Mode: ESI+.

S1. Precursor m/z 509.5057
85.1007 2
121.1015 2
195.1006 3
205.1485 4
221.1881 2
226.2182 12
226.2440 5
227.2176 5
233.1145 3
243.2203 2
243.2468 5
253.2633 24 C16H33N2+
254.2484 100 C16H32NO+
255.2478 8
271.2721 30 C16H35N2O+
272.2794 14
281.2943 29 C18H37N2+
282.2816 70
282.3231 4
283.2841 17
295.1210 3
299.3052 47 C18H39N2O+
300.3073 6
310.3103 8 C20H40NO+ (C12H25NO lost)
327.3349 5 C20H43N2O+ (C12H22O lost)
489.8041 2
507.3362 5
509.5035 38 C32H65N2O2+ precursor
Which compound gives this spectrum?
Likely formula C32H64N2O2 ([M+H]+, ion C32H65N2O2+). Likely class: Fatty Acyls. Estimated probability 0.93. Elutes at 9.3 min.
Structure candidates for C32H64N2O2 [M+H]+, most likely first: N-[2-(tetradecanoylamino)ethyl]hexadecanamide, CCCCCCCCCCCCCCCC(=O)NCCNC(=O)CCCCCCCCCCCCC 50%; not listed 50%

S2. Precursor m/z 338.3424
81.0704 10 C6H9+
83.0852 8 C6H11+
86.0603 5 C4H8NO+
95.0847 7 C7H11+
97.0651 6 C6H9O+
97.0996 13
100.0743 9 C5H10NO+
109.1017 11 C8H13+
111.1155 9 C8H15+
114.0918 7 C6H12NO+
123.1131 5
125.1342 4
128.1093 8
135.1143 4
137.1336 5
139.1112 8 C9H15O+ (C13H29N lost)
163.1494 5
170.1539 7 C10H20NO+ (C12H24 lost)
177.1599 7
191.1749 6
212.2058 9
240.2317 5 C15H30NO+ (C7H14 lost)
254.2517 7
261.2581 6 C19H33+ (C3H11NO lost)
303.3055 30 C22H39+ (H2O + NH3 lost)
321.3152 30 C22H41O+ (NH3 lost)
322.3217 5
338.3427 100 C22H44NO+ precursor
Identity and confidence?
Likely formula C22H43NO ([M+H]+, ion C22H44NO+). Likely class: Fatty Acyls. Estimated probability 0.95. Elutes at 7.8 min.

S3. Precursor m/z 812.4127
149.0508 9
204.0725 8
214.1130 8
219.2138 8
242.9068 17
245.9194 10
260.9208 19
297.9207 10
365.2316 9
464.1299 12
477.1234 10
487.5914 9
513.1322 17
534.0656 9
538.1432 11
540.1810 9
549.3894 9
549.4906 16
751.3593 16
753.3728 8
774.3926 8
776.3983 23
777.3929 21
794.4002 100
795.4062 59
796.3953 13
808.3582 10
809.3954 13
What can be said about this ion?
No annotation. Elutes at 8.7 min.

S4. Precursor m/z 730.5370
81.0686 6 C6H9+
83.0803 4
95.0860 7 C7H11+
97.0998 5 C7H13+
107.0841 7 C8H11+
109.1014 6 C8H13+
121.0968 6
137.1303 3
167.0701 3
191.1052 4 C12H15O2+
196.1615 3
197.0791 9 C10H13O4+
233.2238 5
265.2510 4
273.2452 3
277.2401 3
294.2797 6 C19H36NO+
310.2903 3
322.3102 3
340.2887 3
353.3032 4
589.5200 100 C38H69O4+ (C2H8NO4P lost)
590.5197 36
590.7601 3
591.5344 48 C38H71O4+ (C2H6NO4P lost)
592.5391 10
593.5325 4
727.5186 6
Identity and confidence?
[M+H]+ of PE 35:2, C40H76NO8P (rule-based lipid annotation). Elutes at 8.2 min.

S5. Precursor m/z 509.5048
225.2316 7 C14H29N2+
226.2158 31 C14H28NO+
243.2423 9 C14H31N2O+
253.2656 31
254.2490 100 C16H32NO+
255.2486 15
264.2024 4
271.2763 45
272.2826 16
281.2917 30
282.2803 81 C18H36NO+
283.2798 24
299.3088 35
300.3113 11
309.3269 10 C20H41N2+
310.3103 17 C20H40NO+ (C12H25NO lost)
310.3402 6
310.3604 6
311.2856 4
311.3111 8
316.0541 4
327.3328 13
361.2445 6
449.2224 4
450.3001 5
495.0783 4
506.4191 4
509.5045 50 C32H65N2O2+ precursor
Best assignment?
Likely formula C32H64N2O2 ([M+H]+, ion C32H65N2O2+). Likely class: Fatty Acyls. Estimated probability 0.93. Elutes at 9.3 min.
Structure candidates for C32H64N2O2 [M+H]+, most likely first: N-[2-(tetradecanoylamino)ethyl]hexadecanamide, CCCCCCCCCCCCCCCC(=O)NCCNC(=O)CCCCCCCCCCCCC 50%; not listed 50%

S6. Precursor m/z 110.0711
80.0498 4
83.0608 4 C4H7N2+ (HCN lost)
93.0446 4 C5H5N2+ (NH3 lost)
110.0699 100 C5H8N3+ precursor
What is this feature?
Likely formula C5H7N3 ([M+H]+, ion C5H8N3+). Estimated probability 0.94. Elutes at 10.0 min.
Structure candidates for C5H7N3 [M+H]+, most likely first: 2-amino-4-methylpyrimidine, Cc1ccnc(N)n1 9%; 3,4-diaminopyridine, N=c1cc[nH]cc1N 4%; 2,3-Diaminopyridine, Nc1cccnc1N 4%; not listed 83%

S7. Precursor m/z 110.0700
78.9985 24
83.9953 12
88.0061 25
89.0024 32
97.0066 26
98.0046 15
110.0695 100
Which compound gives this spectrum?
Unknown. Elutes at 9.7 min.

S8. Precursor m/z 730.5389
95.0835 10
111.1171 5 C8H15+
120.9674 5 C2H2O4P+
121.1011 8 C9H13+
135.1020 3
136.1194 4
164.0095 7 C4H7NO4P+
197.0837 4
205.1942 4 C15H25+
233.2251 4 C17H29+
294.2831 6
308.2936 6 C20H38NO+
313.2777 5
322.3174 3
325.2721 4 C20H37O3+
326.2833 3
564.5083 4
586.4963 3
587.4933 4
589.5189 100 C38H69O4+ (C2H8NO4P lost)
590.5229 39
590.7190 3
591.5320 58 C38H71O4+ (C2H6NO4P lost)
592.5356 25
684.4643 3
727.5032 10
728.4878 3
728.5279 5
Identity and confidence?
phosphatidylethanolamine; PE 35:2; C40H76NO8P; [M+H]+. Elutes at 8.1 min.

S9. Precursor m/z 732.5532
81.0697 5 C6H9+
83.0841 6 C6H11+
95.0781 3
96.0874 2
97.1011 3
99.0805 2
135.1130 4
195.0007 2
294.2651 3
308.2926 5 C20H38NO+
313.2773 5
322.3120 4
325.2799 4
355.2853 4
454.2956 4
589.5190 100 C38H69O4+ (C2H10NO4P lost)
590.5180 50
591.4528 4
591.5343 98 C38H71O4+ (C2H8NO4P lost)
592.5391 34
593.4057 2
593.5302 8
594.5124 5
730.5312 3
732.5594 2 C40H79NO8P+ precursor
Which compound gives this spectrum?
[M+H]+ of PE 35:1, C40H78NO8P (rule-based lipid annotation). Elutes at 8.1 min.

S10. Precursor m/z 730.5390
83.0843 7 C6H11+
95.0830 2
149.1303 2
164.0103 5 C4H7NO4P+
197.0836 6
294.2771 3
589.5172 100 C38H69O4+ (C2H8NO4P lost)
590.5215 47
591.5325 35 C38H71O4+ (C2H6NO4P lost)
592.5316 11
593.5182 2
726.5080 3
727.5085 6
728.5798 3
730.5281 3 C40H77NO8P+ precursor
Annotation?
Lipid: PE 35:2 (C40H76NO8P, [M+H]+). Only the total of carbons and double bonds is known. Elutes at 8.2 min.

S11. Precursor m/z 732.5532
81.0659 3
83.0843 5 C6H11+
95.0860 7 C7H11+
97.1006 5 C7H13+
109.1022 5
137.1275 2
149.1354 3
151.1469 4
153.1260 2
239.2381 3
282.2793 4
294.2798 4 C19H36NO+
313.2747 5 C19H37O3+
322.3123 5
355.2863 10 C24H37NO+•
454.2982 2
481.3212 2
563.5004 2
575.5029 2
589.5172 61 C38H69O4+ (C2H10NO4P lost)
590.5294 29
591.5339 100 C38H71O4+ (C2H8NO4P lost)
591.6058 5
592.4918 5 C36H66NO5+ (C4H13O3P lost)
592.5390 30
593.5374 10
594.5100 3
732.5474 2 C40H79NO8P+ precursor
Which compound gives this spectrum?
[M+H]+ of PE 35:1, C40H78NO8P (rule-based lipid annotation). Elutes at 8.1 min.

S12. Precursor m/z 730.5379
81.0693 5 C6H9+
95.0815 3
109.1005 5 C8H13+
120.9640 5
121.1002 3
123.1153 3
149.1286 3
164.0082 5
197.0841 2
279.2751 2
282.2762 3
294.2833 5
313.2717 2
325.2758 5
454.2854 2
480.3127 4
589.5196 100 C38H69O4+ (C2H8NO4P lost)
590.5217 43
591.4167 2
591.5344 74 C38H71O4+ (C2H6NO4P lost)
592.5363 22
593.5058 5 C37H70O3P+ (C3H7NO5 lost)
593.5408 6
594.5107 2
683.4495 3
726.5063 5
727.5066 12
728.5231 10
Annotation?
Fragments are those of a phosphatidylethanolamine. Mass fits PE 35:2, C40H76NO8P, as [M+H]+. Elutes at 8.1 min.

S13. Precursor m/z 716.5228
120.9660 6
151.1479 2
164.0090 8 C4H7NO4P+
280.2644 3
311.2557 2
312.2592 2
575.5046 100 C37H67O4+ (C2H8NO4P lost)
576.5049 44
577.5131 12
669.4401 2
670.4567 3
671.4618 3
712.4828 3
713.4918 15
714.5014 8
716.5146 4 C39H75NO8P+ precursor
Best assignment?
[M+H]+ of PE 34:2, C39H74NO8P (rule-based lipid annotation). Elutes at 8.8 min.

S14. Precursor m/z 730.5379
81.0695 6 C6H9+
83.0875 7
95.0834 14
97.1029 3
109.1007 6 C8H13+
123.1149 6
136.1186 3
162.9057 3
189.1656 4
191.1798 4 C14H23+
194.0659 3
197.0839 13 C13H11NO+•
233.2319 6
265.2563 5
294.2744 7
322.3160 5
325.2757 3
326.2736 4
328.2944 3
589.5218 100 C38H69O4+ (C2H8NO4P lost)
590.5228 48
590.8145 3
591.5342 49 C38H71O4+ (C2H6NO4P lost)
592.5308 8 C37H70NO4+ (C3H7O4P lost)
684.4714 3
727.5115 11
728.5138 3
730.5364 4 C40H77NO8P+ precursor
What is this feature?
[M+H]+ of PE 35:2, C40H76NO8P (rule-based lipid annotation). Only the total of carbons and double bonds is known. Elutes at 8.2 min.

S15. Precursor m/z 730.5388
95.0833 6
97.1027 3
107.0829 3
109.1006 5 C8H13+
126.0657 3
135.1171 7 C10H15+
140.9625 4
151.1474 6 C11H19+
153.1390 3
163.1286 3
164.0064 5
197.0776 6
198.0810 3
233.2375 3
294.2651 5
308.2343 3
322.2745 3
322.3048 4
531.4979 5 C32H67O5+ (C8H10NO3P lost)
589.5190 100 C38H69O4+ (C2H8NO4P lost)
590.5193 45
591.5358 47 C38H71O4+ (C2H6NO4P lost)
592.5359 22
727.5031 8
727.5652 6
728.4963 4
728.9799 4
730.5370 5 C40H77NO8P+ precursor
What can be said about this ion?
Fragments are those of a phosphatidylethanolamine. Mass fits PE 35:2, C40H76NO8P, as [M+H]+. Elutes at 8.2 min.

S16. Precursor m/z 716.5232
81.0710 2
85.0976 3
95.0849 5 C7H11+
97.0991 4
109.1007 3
120.9624 3
123.1136 3
144.0939 2
149.1332 2
164.0078 15
265.2523 3
280.2545 5
311.2561 3
339.2888 2
414.2006 2
549.4776 3
571.4715 2
572.4812 2
575.5045 100 C37H67O4+ (C2H8NO4P lost)
576.5066 50 C33H71NO4P+ (C6H4O4 lost)
577.5124 20
669.4512 4
670.4541 7
712.4843 7
713.4889 23
714.5044 9
What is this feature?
PE 34:2, C39H74NO8P, [M+H]+; phosphatidylethanolamine by its class-specific fragments. Elutes at 8.8 min.

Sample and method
Study organism: Homo sapiens
MS platform: maXis
Sample metadata: material: culture supernatant; medium: brain heart infusion broth; setting: aerobic; extract: SPE, 100% methanol elution; method: C18 reverse phase, positive ESI, maXis Impact HD
Study: HMP cultures full set
Repository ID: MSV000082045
